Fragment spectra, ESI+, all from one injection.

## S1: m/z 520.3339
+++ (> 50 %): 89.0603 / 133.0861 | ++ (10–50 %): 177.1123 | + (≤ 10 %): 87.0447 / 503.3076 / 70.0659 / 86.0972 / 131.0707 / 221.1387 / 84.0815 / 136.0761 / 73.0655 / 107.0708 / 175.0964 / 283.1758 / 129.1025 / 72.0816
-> Putatively undecaethylene glycol (C22H46O12, [M+NH4]+): OCCOCCOCCOCCOCCOCCOCCOCCOCCOCCOCCO No standard was run, so an isomer is possible. Compound class: Organooxygen compounds. Eluted at 2.7 min.
Peak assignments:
- 503.3076 C22H47O12+ (NH3 lost)
- 221.1387 C10H21O5+
- 177.1123 C8H17O4+
- 175.0964 C8H15O4+
- 133.0861 C6H13O3+
- 131.0707 C6H11O3+
- 89.0603 C4H9O2+
- 87.0447 C4H7O2+
- 73.0655 C4H9O+

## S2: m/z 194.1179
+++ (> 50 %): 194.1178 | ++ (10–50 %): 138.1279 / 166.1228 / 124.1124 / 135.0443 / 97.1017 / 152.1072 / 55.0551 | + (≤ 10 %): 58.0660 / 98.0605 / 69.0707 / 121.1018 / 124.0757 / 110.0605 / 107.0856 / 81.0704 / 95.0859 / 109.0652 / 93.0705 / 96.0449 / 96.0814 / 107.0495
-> The ion is C11H16NO2+. Eluted at 2.7 min.
Peak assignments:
- 194.1178 C11H16NO2+ precursor
- 166.1228 C10H16NO+ (CO lost)
- 152.1072 C9H14NO+ (C2H2O lost)
- 138.1279 C9H16N+ (C2O2 lost)
- 135.0443 C8H7O2+ (C3H9N lost)
- 124.1124 C8H14N+ (C3H2O2 lost)
- 124.0757 C7H10NO+ (C4H6O lost)
- 121.1018 C9H13+ (C2H3NO2 lost)
- 110.0605 C6H8NO+ (C5H8O lost)
- 109.0652 C7H9O+ (C4H7NO lost)
- 107.0856 C8H11+ (C3H5NO2 lost)
- 98.0605 C5H8NO+ (C6H8O lost)
- 97.1017 C7H13+ (C4H3NO2 lost)
- 96.0449 C5H6NO+ (C6H10O lost)
- 95.0859 C7H11+ (C4H5NO2 lost)
- 93.0705 C7H9+
- 81.0704 C6H9+
- 69.0707 C5H9+
- 58.0660 C3H8N+
- 55.0551 C4H7+

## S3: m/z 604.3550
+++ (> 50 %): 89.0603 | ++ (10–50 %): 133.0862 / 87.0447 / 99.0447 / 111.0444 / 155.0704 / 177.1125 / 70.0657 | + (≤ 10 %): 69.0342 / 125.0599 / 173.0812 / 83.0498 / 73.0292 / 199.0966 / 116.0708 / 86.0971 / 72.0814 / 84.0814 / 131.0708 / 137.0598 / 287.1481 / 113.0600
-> Ion C26H54NO14+, likely [M+NH4]+ of C26H50O14; structure open. Eluted at 2.7 min.
Peak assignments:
- 199.0966 C10H15O4+
- 177.1125 C8H17O4+
- 173.0812 C8H13O4+
- 155.0704 C8H11O3+
- 133.0862 C6H13O3+
- 131.0708 C6H11O3+
- 125.0599 C7H9O2+
- 111.0444 C6H7O2+
- 99.0447 C5H7O2+
- 89.0603 C4H9O2+
- 87.0447 C4H7O2+
- 83.0498 C5H7O+
- 73.0292 C3H5O2+
- 69.0342 C4H5O+

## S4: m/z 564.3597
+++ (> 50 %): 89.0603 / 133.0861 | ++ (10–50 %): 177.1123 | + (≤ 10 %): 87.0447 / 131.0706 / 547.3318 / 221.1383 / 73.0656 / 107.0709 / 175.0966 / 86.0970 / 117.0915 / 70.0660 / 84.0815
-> Level 2: dodecaethylene glycol | C24H50O13 | [M+NH4]+ | OCCOCCOCCOCCOCCOCCOCCOCCOCCOCCOCCOCCO Regioisomers cannot be ruled out by MS2. Class: Organic oxygen compounds / Organooxygen compounds. Eluted at 2.7 min.
Peak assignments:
- 547.3318 C24H51O13+ (NH3 lost)
- 221.1383 C10H21O5+
- 177.1123 C8H17O4+
- 175.0966 C8H15O4+
- 133.0861 C6H13O3+
- 131.0706 C6H11O3+
- 117.0915 C6H13O2+
- 89.0603 C4H9O2+
- 87.0447 C4H7O2+
- 73.0656 C4H9O+

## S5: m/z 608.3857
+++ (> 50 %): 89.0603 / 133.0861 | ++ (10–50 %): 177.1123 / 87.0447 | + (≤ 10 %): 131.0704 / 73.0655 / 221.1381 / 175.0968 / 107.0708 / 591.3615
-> Level 3: C26H54O14 | [M+NH4]+ | HO-PEG13-OH or isomer | OCCOCCOCCOCCOCCOCCOCCOCCOCCOCCOCCOCCOCCO. Eluted at 2.8 min.
Peak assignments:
- 221.1381 C10H21O5+
- 177.1123 C8H17O4+
- 133.0861 C6H13O3+
- 89.0603 C4H9O2+
- 87.0447 C4H7O2+
- 73.0655 C4H9O+

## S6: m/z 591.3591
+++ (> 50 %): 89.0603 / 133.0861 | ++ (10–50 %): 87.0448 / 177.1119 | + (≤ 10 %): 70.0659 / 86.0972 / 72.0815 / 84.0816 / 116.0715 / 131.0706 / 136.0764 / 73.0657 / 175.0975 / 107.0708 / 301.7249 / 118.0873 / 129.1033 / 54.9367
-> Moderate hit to HO-PEG13-OH, OCCOCCOCCOCCOCCOCCOCCOCCOCCOCCOCCOCCOCCO; C26H54O14 as [M+H]+. The formula is firmer than the structure. Eluted at 2.8 min.
Peak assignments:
- 177.1119 C8H17O4+
- 175.0975 C8H15O4+
- 133.0861 C6H13O3+
- 131.0706 C6H11O3+
- 89.0603 C4H9O2+
- 87.0448 C4H7O2+

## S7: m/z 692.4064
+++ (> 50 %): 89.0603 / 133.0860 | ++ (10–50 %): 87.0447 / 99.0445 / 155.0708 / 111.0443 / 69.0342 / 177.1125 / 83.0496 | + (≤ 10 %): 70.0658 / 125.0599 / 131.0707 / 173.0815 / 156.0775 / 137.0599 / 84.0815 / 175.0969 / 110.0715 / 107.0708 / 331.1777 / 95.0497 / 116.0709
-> Ion C30H62NO16+, likely [M+NH4]+ of C30H58O16; structure open. Eluted at 2.8 min.
Peak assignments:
- 177.1125 C8H17O4+
- 175.0969 C8H15O4+
- 173.0815 C8H13O4+
- 155.0708 C8H11O3+
- 137.0599 C8H9O2+
- 133.0860 C6H13O3+
- 131.0707 C6H11O3+
- 125.0599 C7H9O2+
- 111.0443 C6H7O2+
- 99.0445 C5H7O2+
- 89.0603 C4H9O2+
- 87.0447 C4H7O2+
- 83.0496 C5H7O+
- 69.0342 C4H5O+

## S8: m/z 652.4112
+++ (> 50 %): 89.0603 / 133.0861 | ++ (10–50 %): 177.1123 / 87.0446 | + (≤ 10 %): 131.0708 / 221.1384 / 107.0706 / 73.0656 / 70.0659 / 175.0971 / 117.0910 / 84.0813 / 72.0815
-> Level 3: C28H58O15 | [M+NH4]+ | HO-PEG14-OH or isomer | OCCOCCOCCOCCOCCOCCOCCOCCOCCOCCOCCOCCOCCOCCO. Eluted at 2.9 min.
Peak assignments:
- 221.1384 C10H21O5+
- 177.1123 C8H17O4+
- 175.0971 C8H15O4+
- 133.0861 C6H13O3+
- 131.0708 C6H11O3+
- 117.0910 C6H13O2+
- 89.0603 C4H9O2+
- 87.0446 C4H7O2+
- 73.0656 C4H9O+

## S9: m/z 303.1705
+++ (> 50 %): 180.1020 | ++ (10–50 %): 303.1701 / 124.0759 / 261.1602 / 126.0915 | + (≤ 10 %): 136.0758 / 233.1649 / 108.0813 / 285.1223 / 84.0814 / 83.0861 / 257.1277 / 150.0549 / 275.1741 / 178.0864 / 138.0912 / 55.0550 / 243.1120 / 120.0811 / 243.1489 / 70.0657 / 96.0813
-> The ion is C17H23N2O3+. Possibly formed in the source. Eluted at 2.9 min.
Peak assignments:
- 303.1701 C17H23N2O3+ precursor
- 261.1602 C15H21N2O2+ (C2H2O lost)
- 233.1649 C14H21N2O+ (C3H2O2 lost)
- 180.1020 C10H14NO2+
- 136.0758 C8H10NO+
- 126.0915 C7H12NO+
- 124.0759 C7H10NO+
- 108.0813 C7H10N+
- 84.0814 C5H10N+
- 83.0861 C6H11+

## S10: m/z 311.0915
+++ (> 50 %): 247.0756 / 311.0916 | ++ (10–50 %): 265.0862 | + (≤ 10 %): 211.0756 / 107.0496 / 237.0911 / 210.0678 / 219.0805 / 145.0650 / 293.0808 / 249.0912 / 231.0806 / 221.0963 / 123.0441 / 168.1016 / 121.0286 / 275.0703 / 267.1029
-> Ion C18H15O5+, likely [M+H]+ of C18H14O5; structure open. Eluted at 2.9 min.
Peak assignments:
- 311.0916 C18H15O5+ precursor
- 265.0862 C17H13O3+ (CH2O2 lost)
- 247.0756 C17H11O2+ (CH2O2 + H2O lost)
- 237.0911 C16H13O2+ (C2H2O3 lost)
- 211.0756 C14H11O2+
- 107.0496 C7H7O+

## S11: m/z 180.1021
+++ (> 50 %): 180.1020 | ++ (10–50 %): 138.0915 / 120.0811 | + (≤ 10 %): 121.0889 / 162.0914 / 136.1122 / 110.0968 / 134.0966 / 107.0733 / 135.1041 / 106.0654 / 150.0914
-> The ion is C10H14NO2+. Eluted at 2.9 min.
Peak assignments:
- 180.1020 C10H14NO2+ precursor
- 162.0914 C10H12NO+ (H2O lost)
- 138.0915 C8H12NO+ (C2H2O lost)
- 136.1122 C9H14N+ (CO2 lost)
- 134.0966 C9H12N+ (CH2O2 lost)
- 121.0889 C8H11N+•
- 120.0811 C8H10N+ (C2H4O2 lost)
- 110.0968 C7H12N+ (C3H2O2 lost)

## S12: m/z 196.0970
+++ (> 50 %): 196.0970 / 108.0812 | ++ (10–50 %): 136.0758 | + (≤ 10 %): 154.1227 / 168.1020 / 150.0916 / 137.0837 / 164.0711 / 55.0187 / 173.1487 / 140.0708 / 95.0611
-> The ion is C10H14NO3+. Eluted at 3.0 min.
Peak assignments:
- 196.0970 C10H14NO3+ precursor
- 168.1020 C9H14NO2+ (CO lost)
- 150.0916 C9H12NO+ (CH2O2 lost)
- 136.0758 C8H10NO+ (C2H4O2 lost)
- 108.0812 C7H10N+ (C3H4O3 lost)

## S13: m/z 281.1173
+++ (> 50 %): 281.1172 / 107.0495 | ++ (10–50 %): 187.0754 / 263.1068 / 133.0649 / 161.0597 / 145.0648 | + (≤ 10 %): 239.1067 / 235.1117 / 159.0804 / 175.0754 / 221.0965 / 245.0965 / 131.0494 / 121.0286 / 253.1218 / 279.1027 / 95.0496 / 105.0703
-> The ion is C18H17O3+. Eluted at 3.0 min.
Peak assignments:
- 281.1172 C18H17O3+ precursor
- 263.1068 C18H15O2+ (H2O lost)
- 239.1067 C16H15O2+ (C2H2O lost)
- 235.1117 C17H15O+ (CH2O2 lost)
- 187.0754 C12H11O2+ (C6H6O lost)
- 161.0597 C10H9O2+
- 159.0804 C11H11O+
- 145.0648 C10H9O+
- 133.0649 C9H9O+
- 107.0495 C7H7O+

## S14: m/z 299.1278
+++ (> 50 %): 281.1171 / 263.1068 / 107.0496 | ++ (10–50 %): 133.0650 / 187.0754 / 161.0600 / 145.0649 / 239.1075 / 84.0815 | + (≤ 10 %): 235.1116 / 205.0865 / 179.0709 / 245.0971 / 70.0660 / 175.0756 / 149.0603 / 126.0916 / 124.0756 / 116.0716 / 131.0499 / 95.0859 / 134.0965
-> Neutral formula C18H18O4 ([M+H]+); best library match Enterolactone, SMILES O=C1OCC(Cc2cccc(O)c2)C1Cc1cccc(O)c1. Class: Lignans, neolignans and related compounds > Furanoid lignans. Eluted at 3.0 min.
Peak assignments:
- 281.1171 C18H17O3+ (H2O lost)
- 263.1068 C18H15O2+ (2 H2O lost)
- 239.1075 C16H15O2+ (C2H4O2 lost)
- 235.1116 C17H15O+ (CH2O2 + H2O lost)
- 205.0865 C12H13O3+ (C6H6O lost)
- 187.0754 C12H11O2+
- 179.0709 C10H11O3+
- 161.0600 C10H9O2+
- 149.0603 C9H9O2+
- 145.0649 C10H9O+
- 133.0650 C9H9O+
- 107.0496 C7H7O+

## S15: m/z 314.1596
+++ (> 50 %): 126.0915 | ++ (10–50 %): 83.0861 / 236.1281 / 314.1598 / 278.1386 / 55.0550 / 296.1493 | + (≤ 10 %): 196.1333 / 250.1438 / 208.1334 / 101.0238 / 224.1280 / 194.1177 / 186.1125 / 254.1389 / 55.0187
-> The ion is C15H24NO6+. Class: Carboxylic acids and derivatives. Eluted at 3.0 min.
Peak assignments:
- 314.1598 C15H24NO6+ precursor
- 296.1493 C15H22NO5+ (H2O lost)
- 278.1386 C15H20NO4+ (2 H2O lost)
- 250.1438 C14H20NO3+ (CH2O2 + H2O lost)
- 236.1281 C13H18NO3+ (C2H6O3 lost)
- 196.1333 C11H18NO2+
- 126.0915 C7H12NO+
- 83.0861 C6H11+
- 55.0550 C4H7+

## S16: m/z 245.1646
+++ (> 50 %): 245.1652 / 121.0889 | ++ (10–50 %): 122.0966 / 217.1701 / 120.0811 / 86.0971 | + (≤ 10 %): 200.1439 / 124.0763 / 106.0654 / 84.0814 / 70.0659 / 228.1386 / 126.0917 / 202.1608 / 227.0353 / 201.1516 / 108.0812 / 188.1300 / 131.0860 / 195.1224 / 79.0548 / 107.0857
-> Tentative composition C15H21N2O+. Eluted at 3.0 min.
Peak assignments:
- 245.1652 C15H21N2O+ precursor
- 228.1386 C15H18NO+ (NH3 lost)
- 217.1701 C14H21N2+ (CO lost)
- 200.1439 C14H18N+ (CH3NO lost)
- 126.0917 C7H12NO+
- 124.0763 C7H10NO+
- 122.0966 C8H12N+
- 121.0889 C8H11N+•
- 120.0811 C8H10N+
- 106.0654 C7H8N+
- 86.0971 C5H12N+
- 84.0814 C5H10N+
- 70.0659 C4H8N+

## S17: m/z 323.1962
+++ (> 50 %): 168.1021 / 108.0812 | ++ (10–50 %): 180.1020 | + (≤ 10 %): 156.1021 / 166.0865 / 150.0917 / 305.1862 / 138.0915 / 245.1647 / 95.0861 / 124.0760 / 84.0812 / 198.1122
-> Tentative composition C17H27N2O4+. Eluted at 3.1 min.
Peak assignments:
- 305.1862 C17H25N2O3+ (H2O lost)
- 180.1020 C10H14NO2+
- 168.1021 C9H14NO2+
- 166.0865 C9H12NO2+
- 156.1021 C8H14NO2+
- 150.0917 C9H12NO+
- 108.0812 C7H10N+

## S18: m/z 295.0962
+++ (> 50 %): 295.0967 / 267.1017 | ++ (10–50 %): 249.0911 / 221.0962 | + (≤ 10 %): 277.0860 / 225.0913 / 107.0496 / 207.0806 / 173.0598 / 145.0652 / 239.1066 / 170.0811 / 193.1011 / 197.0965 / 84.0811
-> The ion is C18H15O4+. Eluted at 3.1 min.
Peak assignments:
- 295.0967 C18H15O4+ precursor
- 277.0860 C18H13O3+ (H2O lost)
- 267.1017 C17H15O3+ (CO lost)
- 249.0911 C17H13O2+ (CH2O2 lost)
- 225.0913 C15H13O2+ (C3H2O2 lost)
- 221.0962 C16H13O+ (C2H2O3 lost)
- 207.0806 C15H11O+ (C3H4O3 lost)
- 107.0496 C7H7O+

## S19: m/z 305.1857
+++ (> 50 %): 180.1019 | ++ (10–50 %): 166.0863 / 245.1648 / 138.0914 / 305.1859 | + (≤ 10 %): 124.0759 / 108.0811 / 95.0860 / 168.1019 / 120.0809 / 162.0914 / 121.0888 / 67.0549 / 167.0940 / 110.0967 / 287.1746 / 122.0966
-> The ion is C17H25N2O3+. Eluted at 3.2 min.
Peak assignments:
- 305.1859 C17H25N2O3+ precursor
- 245.1648 C15H21N2O+ (C2H4O2 lost)
- 180.1019 C10H14NO2+
- 168.1019 C9H14NO2+
- 166.0863 C9H12NO2+
- 138.0914 C8H12NO+
- 124.0759 C7H10NO+
- 108.0811 C7H10N+
- 95.0860 C7H11+

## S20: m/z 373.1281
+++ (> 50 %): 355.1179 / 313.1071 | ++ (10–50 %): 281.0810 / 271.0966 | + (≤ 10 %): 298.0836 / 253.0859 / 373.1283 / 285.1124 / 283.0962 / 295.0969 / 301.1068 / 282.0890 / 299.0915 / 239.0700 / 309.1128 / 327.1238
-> The ion is C20H21O7+. Eluted at 3.2 min.
Peak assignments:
- 373.1283 C20H21O7+ precursor
- 355.1179 C20H19O6+ (H2O lost)
- 313.1071 C18H17O5+ (C2H4O2 lost)
- 281.0810 C17H13O4+ (C3H8O3 lost)
- 271.0966 C16H15O4+
- 253.0859 C16H13O3+

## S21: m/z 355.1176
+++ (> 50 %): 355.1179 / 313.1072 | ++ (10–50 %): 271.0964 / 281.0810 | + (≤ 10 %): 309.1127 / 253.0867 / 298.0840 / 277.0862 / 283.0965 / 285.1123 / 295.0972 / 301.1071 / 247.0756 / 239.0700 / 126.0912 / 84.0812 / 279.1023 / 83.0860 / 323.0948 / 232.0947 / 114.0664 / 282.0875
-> The ion is C20H19O6+. Eluted at 3.2 min.
Peak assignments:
- 355.1179 C20H19O6+ precursor
- 313.1072 C18H17O5+ (C2H2O lost)
- 309.1127 C19H17O4+ (CH2O2 lost)
- 285.1123 C17H17O4+ (C3H2O2 lost)
- 283.0965 C17H15O4+ (C3H4O2 lost)
- 281.0810 C17H13O4+ (C3H6O2 lost)
- 277.0862 C18H13O3+ (C2H6O3 lost)
- 271.0964 C16H15O4+ (C4H4O2 lost)
- 253.0867 C16H13O3+
Structure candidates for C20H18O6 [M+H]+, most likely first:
- Triacetyl resveratrol, CC(=O)Oc1ccc(C=Cc2cc(OC(C)=O)cc(OC(C)=O)c2)cc1 (0.11)
- COc1cc(C=CC=O)cc(-c2cc(C=CC=O)cc(OC)c2O)c1O (0.07)
- COc1cc(-c2oc3c(OC)cc(C=CCO)cc3c2C=O)ccc1O (0.04)
- other (0.78)

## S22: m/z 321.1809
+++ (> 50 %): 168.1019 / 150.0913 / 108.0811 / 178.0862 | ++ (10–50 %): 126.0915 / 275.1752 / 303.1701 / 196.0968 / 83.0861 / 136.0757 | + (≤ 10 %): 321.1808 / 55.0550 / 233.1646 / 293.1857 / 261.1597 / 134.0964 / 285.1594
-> The ion is C17H25N2O4+. Eluted at 3.3 min.
Peak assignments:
- 321.1808 C17H25N2O4+ precursor
- 303.1701 C17H23N2O3+ (H2O lost)
- 293.1857 C16H25N2O3+ (CO lost)
- 275.1752 C16H23N2O2+ (CH2O2 lost)
- 261.1597 C15H21N2O2+ (C2H4O2 lost)
- 233.1646 C14H21N2O+ (C3H4O3 lost)
- 196.0968 C10H14NO3+
- 178.0862 C10H12NO2+
- 168.1019 C9H14NO2+
- 150.0913 C9H12NO+
- 136.0757 C8H10NO+
- 134.0964 C9H12N+
- 126.0915 C7H12NO+
- 108.0811 C7H10N+
- 83.0861 C6H11+
- 55.0550 C4H7+

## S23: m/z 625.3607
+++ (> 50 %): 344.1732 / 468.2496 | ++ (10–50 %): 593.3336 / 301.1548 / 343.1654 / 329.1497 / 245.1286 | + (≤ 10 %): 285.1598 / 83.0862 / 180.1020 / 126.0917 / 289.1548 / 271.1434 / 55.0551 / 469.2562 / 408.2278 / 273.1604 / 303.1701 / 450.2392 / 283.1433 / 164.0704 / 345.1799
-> Ion C34H49N4O7+, likely [M+H]+ of C34H48N4O7; structure open. Class: Tetrapyrroles and derivatives. Eluted at 3.3 min.
Peak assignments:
- 593.3336 C33H45N4O6+ (CH4O lost)
- 468.2496 C26H34N3O5+
- 344.1732 C19H24N2O4+•
- 343.1654 C19H23N2O4+
- 329.1497 C18H21N2O4+
- 301.1548 C17H21N2O3+
- 285.1598 C17H21N2O2+
- 245.1286 C14H17N2O2+
- 180.1020 C10H14NO2+
- 126.0917 C7H12NO+
- 83.0862 C6H11+

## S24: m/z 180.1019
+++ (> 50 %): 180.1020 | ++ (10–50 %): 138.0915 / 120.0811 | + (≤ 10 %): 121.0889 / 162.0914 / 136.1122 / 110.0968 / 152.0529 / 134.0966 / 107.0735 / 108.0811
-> The ion is C10H14NO2+. Eluted at 3.4 min.
Peak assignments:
- 180.1020 C10H14NO2+ precursor
- 162.0914 C10H12NO+ (H2O lost)
- 138.0915 C8H12NO+ (C2H2O lost)
- 136.1122 C9H14N+ (CO2 lost)
- 134.0966 C9H12N+ (CH2O2 lost)
- 121.0889 C8H11N+•
- 120.0811 C8H10N+ (C2H4O2 lost)
- 110.0968 C7H12N+ (C3H2O2 lost)
- 108.0811 C7H10N+ (C3H4O2 lost)

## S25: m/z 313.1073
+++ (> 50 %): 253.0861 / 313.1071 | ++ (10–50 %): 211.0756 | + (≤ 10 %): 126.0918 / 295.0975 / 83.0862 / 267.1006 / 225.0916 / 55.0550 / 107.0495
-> Tentative composition C18H17O5+. Eluted at 3.4 min.
Peak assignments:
- 313.1071 C18H17O5+ precursor
- 253.0861 C16H13O3+ (C2H4O2 lost)
- 211.0756 C14H11O2+

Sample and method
Organism or sample type: Homo sapiens
Mass spectrometer: Q Exactive
Treatment: anti-inflammatory diet
Material: feces
Method: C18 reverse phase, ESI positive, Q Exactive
Clinical group: rheumatoid arthritis
Time: visit T3
Extract: methanol-water (1:1)
Data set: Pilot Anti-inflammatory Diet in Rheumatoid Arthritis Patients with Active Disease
